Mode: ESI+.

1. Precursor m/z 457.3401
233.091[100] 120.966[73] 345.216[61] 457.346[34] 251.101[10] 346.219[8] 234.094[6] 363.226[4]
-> [M+Na]+, C24H51O4P, CCCCC(CC)COP(=O)(OCC(CC)CCCC)OCC(CC)CCCC, Tris(2-ethylhexyl)phosphate [level 2]. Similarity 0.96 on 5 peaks. RT = 12.0 min.
Fragment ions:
  233.091 C8H19NaO4P+
  345.216 C16H35NaO4P+

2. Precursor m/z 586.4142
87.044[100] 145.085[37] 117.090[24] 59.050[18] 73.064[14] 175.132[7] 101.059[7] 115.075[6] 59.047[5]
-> Ion C28H60NO11+, likely [M+NH4]+ of C28H56O11; structure open. Confidence 0.91. RT = 8.8 min.
Fragment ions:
  59.050 C3H7O+
  73.064 C4H9O+
  87.044 C4H7O2+
  101.059 C5H9O2+
  115.075 C6H11O2+
  117.090 C6H13O2+
  145.085 C7H13O3+
  175.132 C9H19O3+

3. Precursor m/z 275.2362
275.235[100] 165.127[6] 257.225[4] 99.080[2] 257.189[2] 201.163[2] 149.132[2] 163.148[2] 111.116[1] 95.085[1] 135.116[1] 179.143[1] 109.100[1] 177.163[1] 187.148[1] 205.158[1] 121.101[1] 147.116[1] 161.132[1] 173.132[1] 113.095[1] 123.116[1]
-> Ion formula C19H31O+; adduct and structure open. Confidence 1.00. RT = 10.5 min.
Fragment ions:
  95.085 C7H11+
  99.080 C6H11O+
  109.100 C8H13+
  111.116 C8H15+
  113.095 C7H13O+
  121.101 C9H13+
  123.116 C9H15+
  135.116 C10H15+
  147.116 C11H15+
  149.132 C11H17+
  161.132 C12H17+
  163.148 C12H19+
  165.127 C11H17O+
  173.132 C13H17+
  177.163 C13H21+ (C6H10O lost)
  179.143 C12H19O+ (C7H12 lost)
  187.148 C14H19+ (C5H12O lost)
  201.163 C15H21+ (C4H10O lost)
  205.158 C14H21O+ (C5H10 lost)
  257.225 C19H29+ (H2O lost)
  275.235 precursor

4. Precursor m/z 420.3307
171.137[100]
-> Ion formula C22H46NO6+; adduct and structure open. Confidence 0.97. RT = 10.6 min.
Fragment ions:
  171.137 C10H19O2+

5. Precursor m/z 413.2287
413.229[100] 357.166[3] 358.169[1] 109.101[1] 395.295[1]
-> Ion formula C23H34NaO5+; adduct and structure open. Confidence 0.92. RT = 10.3 min.
Fragment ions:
  109.101 C8H13+
  357.166 C19H26NaO5+ (C4H8 lost)
  413.229 precursor

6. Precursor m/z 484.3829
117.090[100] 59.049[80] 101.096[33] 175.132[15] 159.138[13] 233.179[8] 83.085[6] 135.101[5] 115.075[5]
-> Ion C24H54NO8+, likely [M+NH4]+ of C24H50O8; structure open. Likely class: Organooxygen compounds. Confidence 0.96. RT = 8.9 min.
Fragment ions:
  59.049 C3H7O+
  83.085 C6H11+
  101.096 C6H13O+
  115.075 C6H11O2+
  117.090 C6H13O2+
  135.101 C6H15O3+
  159.138 C9H19O2+
  175.132 C9H19O3+
Chance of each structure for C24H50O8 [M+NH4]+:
  CCCOC(C)COC(C)COC(C)COC(C)COC(C)COC(C)COC(C)CO 33%
  CC(O)COC(C)COC(C)COC(C)COC(C)COC(C)COC(C)COC(C)C (in silico) 13%
  other 54%

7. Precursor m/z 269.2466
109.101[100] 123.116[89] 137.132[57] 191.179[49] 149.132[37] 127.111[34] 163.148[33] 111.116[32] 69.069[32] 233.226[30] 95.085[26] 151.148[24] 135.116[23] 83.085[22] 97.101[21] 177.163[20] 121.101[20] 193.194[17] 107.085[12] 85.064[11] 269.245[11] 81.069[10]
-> Ion C17H33O2+, likely [M+H]+ of C17H32O2; structure open. Confidence 0.85. RT = 9.7 min.
Fragment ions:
  69.069 C5H9+
  81.069 C6H9+
  83.085 C6H11+
  85.064 C5H9O+
  95.085 C7H11+
  97.101 C7H13+
  107.085 C8H11+
  109.101 C8H13+
  111.116 C8H15+
  121.101 C9H13+
  123.116 C9H15+
  127.111 C8H15O+
  135.116 C10H15+
  137.132 C10H17+
  151.148 C11H19+
  191.179 C14H23+ (C3H10O2 lost)
  193.194 C14H25+ (C3H8O2 lost)
  233.226 C17H29+ (2 H2O lost)
  269.245 precursor
Chance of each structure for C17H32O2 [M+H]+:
  CC(O)CC1C(C)(O)CCC2C(C)(C)CCCC21C 16%
  other 84%

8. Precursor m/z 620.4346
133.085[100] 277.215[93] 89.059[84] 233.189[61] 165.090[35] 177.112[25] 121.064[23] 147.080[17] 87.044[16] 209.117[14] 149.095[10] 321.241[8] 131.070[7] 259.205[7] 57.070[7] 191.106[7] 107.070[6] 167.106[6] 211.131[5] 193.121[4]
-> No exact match. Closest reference: Nonoxynol-9, CCCCCCCCCc1ccc(OCCOCCOCCOCCOCCOCCOCCOCCOCCO)cc1 ([M+NH4]+ 634.4525), shifted by -14.0157 (-CH2). Ion C32H62NO10+, neutral C32H58O10. Suggests one CH2 fewer (demethylated form or lower homolog). The formula is firmer than the structure. RT = 9.5 min.
Fragment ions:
  57.070 C4H9+
  87.044 C4H7O2+
  89.059 C4H9O2+
  107.070 C4H11O3+
  121.064 C8H9O+
  131.070 C6H11O3+
  133.085 C6H13O3+
  147.080 C10H11O+
  149.095 C10H13O+
  165.090 C10H13O2+
  177.112 C8H17O4+
  191.106 C12H15O2+
  193.121 C12H17O2+
  209.117 C12H17O3+
  233.189 C16H25O+
  259.205 C18H27O+
  277.215 C18H29O2+
  321.241 C20H33O3+

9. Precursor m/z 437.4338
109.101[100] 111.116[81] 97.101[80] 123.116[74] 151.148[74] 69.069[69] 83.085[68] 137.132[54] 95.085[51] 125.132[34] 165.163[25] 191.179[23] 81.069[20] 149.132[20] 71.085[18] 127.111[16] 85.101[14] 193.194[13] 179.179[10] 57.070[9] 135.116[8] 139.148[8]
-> Ion formula C29H57O2+; adduct and structure open. Confidence 0.96. RT = 11.8 min.
Fragment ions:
  57.070 C4H9+
  69.069 C5H9+
  71.085 C5H11+
  81.069 C6H9+
  83.085 C6H11+
  85.101 C6H13+
  95.085 C7H11+
  97.101 C7H13+
  109.101 C8H13+
  111.116 C8H15+
  123.116 C9H15+
  125.132 C9H17+
  127.111 C8H15O+
  135.116 C10H15+
  137.132 C10H17+
  139.148 C10H19+
  149.132 C11H17+
  151.148 C11H19+
  165.163 C12H21+
  179.179 C13H23+
  191.179 C14H23+
  193.194 C14H25+

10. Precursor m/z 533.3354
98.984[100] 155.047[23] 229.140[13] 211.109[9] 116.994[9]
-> Ion formula C24H55O8P2+; adduct and structure open. Likely class: Organic phosphoric acids and derivatives. Confidence 0.99. RT = 9.2 min.
Fragment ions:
  98.984 H4O4P+
  155.047 C4H12O4P+
  211.109 C8H20O4P+
Chance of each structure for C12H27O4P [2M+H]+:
  Tributyl phosphate, CCCCOP(=O)(OCCCC)OCCCC 30%
  Triisobutyl phosphate, CC(C)COP(=O)(OCC(C)C)OCC(C)C 9%
  other 61%

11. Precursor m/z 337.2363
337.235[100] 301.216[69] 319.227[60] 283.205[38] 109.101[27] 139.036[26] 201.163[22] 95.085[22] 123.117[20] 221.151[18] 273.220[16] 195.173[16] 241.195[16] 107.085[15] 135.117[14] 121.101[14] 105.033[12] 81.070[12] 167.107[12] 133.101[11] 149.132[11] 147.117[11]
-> Ion formula C20H33O4+; adduct and structure open. Confidence 1.00. RT = 9.4 min.
Fragment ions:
  81.070 C6H9+
  95.085 C7H11+
  105.033 C7H5O+
  107.085 C8H11+
  109.101 C8H13+
  121.101 C9H13+
  123.117 C9H15+
  133.101 C10H13+
  135.117 C10H15+
  147.117 C11H15+
  149.132 C11H17+
  167.107 C10H15O2+
  195.173 C13H23O+
  201.163 C15H21+
  241.195 C18H25+ (C2H8O4 lost)
  273.220 C19H29O+ (CH2O2 + H2O lost)
  283.205 C20H27O+ (3 H2O lost)
  301.216 C20H29O2+ (2 H2O lost)
  337.235 precursor

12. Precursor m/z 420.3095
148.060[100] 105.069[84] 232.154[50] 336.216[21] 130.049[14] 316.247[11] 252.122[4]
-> Ion C25H42NO4+, likely [M+H]+ of C25H41NO4; structure open. Likely class: Carboxylic acids and derivatives. Confidence 0.77. RT = 8.7 min.
Fragment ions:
  105.069 C8H9+
  130.049 C5H8NO3+
  148.060 C5H10NO4+
  232.154 C11H22NO4+
  252.122 C13H18NO4+
  316.247 C17H34NO4+
  336.216 C19H30NO4+ (C6H12 lost)

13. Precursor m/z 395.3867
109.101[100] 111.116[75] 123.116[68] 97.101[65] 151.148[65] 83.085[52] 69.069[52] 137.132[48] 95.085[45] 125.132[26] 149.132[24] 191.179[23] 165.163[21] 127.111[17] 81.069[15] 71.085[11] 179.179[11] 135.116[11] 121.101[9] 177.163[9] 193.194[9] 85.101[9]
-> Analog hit: FA 22:1 | [M+H]+ | delta +56.0626 | +C4H8. So [M+H]+ of C26H50O2. Reads as C4H8 more (longer chain). Treat the relationship as a lead only. RT = 11.3 min.
Fragment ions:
  69.069 C5H9+
  71.085 C5H11+
  81.069 C6H9+
  83.085 C6H11+
  85.101 C6H13+
  95.085 C7H11+
  97.101 C7H13+
  109.101 C8H13+
  111.116 C8H15+
  121.101 C9H13+
  123.116 C9H15+
  125.132 C9H17+
  127.111 C8H15O+
  135.116 C10H15+
  137.132 C10H17+
  149.132 C11H17+
  151.148 C11H19+
  165.163 C12H21+
  177.163 C13H21+
  179.179 C13H23+
  191.179 C14H23+
  193.194 C14H25+

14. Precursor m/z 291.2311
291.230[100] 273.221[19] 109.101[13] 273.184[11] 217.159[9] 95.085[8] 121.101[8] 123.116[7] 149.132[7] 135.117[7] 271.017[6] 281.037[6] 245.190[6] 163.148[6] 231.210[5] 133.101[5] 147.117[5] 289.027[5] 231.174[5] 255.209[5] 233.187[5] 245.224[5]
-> Ion formula C19H31O2+; adduct and structure open. Confidence 1.00. RT = 10.2 min.
Fragment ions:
  95.085 C7H11+
  109.101 C8H13+
  121.101 C9H13+
  123.116 C9H15+
  133.101 C10H13+
  135.117 C10H15+
  147.117 C11H15+
  149.132 C11H17+
  163.148 C12H19+
  217.159 C15H21O+ (C4H10O lost)
  231.174 C16H23O+ (C3H8O lost)
  231.210 C17H27+ (C2H4O2 lost)
  245.190 C17H25O+ (C2H6O lost)
  255.209 C19H27+ (2 H2O lost)
  273.221 C19H29O+ (H2O lost)
  291.230 precursor

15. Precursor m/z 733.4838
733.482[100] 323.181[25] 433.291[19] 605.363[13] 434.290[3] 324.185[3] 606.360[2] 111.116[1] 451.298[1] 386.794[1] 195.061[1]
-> Ion C40H70NaO10+, likely [M+Na]+ of C40H70O10; structure open. Confidence 0.90. RT = 11.1 min.
Fragment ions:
  111.116 C8H15+
  195.061 C8H12NaO4+
  323.181 C16H28NaO5+
  433.291 C24H42NaO5+
  605.363 C32H54NaO9+
  733.482 precursor

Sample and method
Source given for the study: environmental samples
Mass spectrometer: LTQ Orbitrap Elite
Material: sea spray aerosol on filter
Project: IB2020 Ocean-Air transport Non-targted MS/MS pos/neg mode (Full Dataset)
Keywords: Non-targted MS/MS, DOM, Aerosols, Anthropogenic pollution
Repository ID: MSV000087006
